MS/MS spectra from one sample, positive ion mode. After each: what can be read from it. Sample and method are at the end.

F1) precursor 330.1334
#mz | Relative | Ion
330.1331 | 1.00 | C18H20NO5+ (precursor)
263.0701 | 0.57 | C17H11O3+
299.0910 | 0.35 | C17H15O5+
281.0806 | 0.30 | C17H13O4+
123.0442 | 0.14 | C7H7O2+
235.0750 | 0.13 | C16H11O2+
271.0961 | 0.11 | C16H15O4+
312.1234 | 0.07 | C18H18NO4+
151.0390 | 0.05 | C8H7O3+
161.0595 | 0.04 | C10H9O2+
253.0839 | 0.03 | 
149.0598 | 0.03 | C9H9O2+
314.8735 | 0.02 | 
83.0402 | 0.02 | 
59.9003 | 0.02 | 
C18H20NO5+; most likely C18H19NO5 as [M+H]+. No structure assigned. It comes off at 1.4 min.

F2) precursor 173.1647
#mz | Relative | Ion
156.1382 | 1.00 | C9H18NO+
150.0140 | 0.36 | 
122.0188 | 0.17 | 
117.0696 | 0.08 | 
132.0035 | 0.07 | 
99.0033 | 0.06 | 
83.9291 | 0.05 | 
C9H21N2O+; most likely C9H20N2O as [M+H]+. No structure assigned. It comes off at 1.3 min.
Structure candidates for C9H20N2O [M+H]+, most likely first: N-(3-aminopropyl)hexanamide, CCCCCC(=O)NCCCN (in silico) (0.14); N-(3-aminopropyl)-3-methylpentanamide, CCC(C)CC(=O)NCCCN (0.05); other (0.81)

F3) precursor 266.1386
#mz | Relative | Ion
207.0651 | 1.00 | C11H11O4+
163.0388 | 0.17 | C9H7O3+
123.0438 | 0.14 | C7H7O2+
262.8048 | 0.06 | 
Ion formula C14H20NO4+; adduct and structure open. It comes off at 1.6 min.

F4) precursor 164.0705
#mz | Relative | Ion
164.0705 | 1.00 | C9H10NO2+ (precursor)
147.0440 | 0.99 | C9H7O2+
146.0599 | 0.39 | C9H8NO+
122.0600 | 0.13 | C7H8NO+
119.0492 | 0.12 | C8H7O+
121.0647 | 0.06 | C8H9O+
C9H10NO2+; most likely C9H9NO2 as [M+H]+. No structure assigned. It comes off at 1.4 min.

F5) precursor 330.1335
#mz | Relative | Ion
330.1331 | 1.00 | C18H20NO5+ (precursor)
263.0700 | 0.50 | C17H11O3+
299.0910 | 0.35 | C17H15O5+
281.0806 | 0.26 | C17H13O4+
235.0751 | 0.13 | C16H11O2+
123.0438 | 0.12 | C7H7O2+
271.0961 | 0.08 | C16H15O4+
312.1229 | 0.05 | C18H18NO4+
151.0390 | 0.05 | C8H7O3+
161.0595 | 0.04 | C10H9O2+
149.0591 | 0.03 | C9H9O2+
253.0853 | 0.02 | C16H13O3+
C18H20NO5+; most likely C18H19NO5 as [M+H]+. No structure assigned. It comes off at 1.8 min.

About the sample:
Source given for the study: environmental samples
Instrument: Q Exactive
Preparation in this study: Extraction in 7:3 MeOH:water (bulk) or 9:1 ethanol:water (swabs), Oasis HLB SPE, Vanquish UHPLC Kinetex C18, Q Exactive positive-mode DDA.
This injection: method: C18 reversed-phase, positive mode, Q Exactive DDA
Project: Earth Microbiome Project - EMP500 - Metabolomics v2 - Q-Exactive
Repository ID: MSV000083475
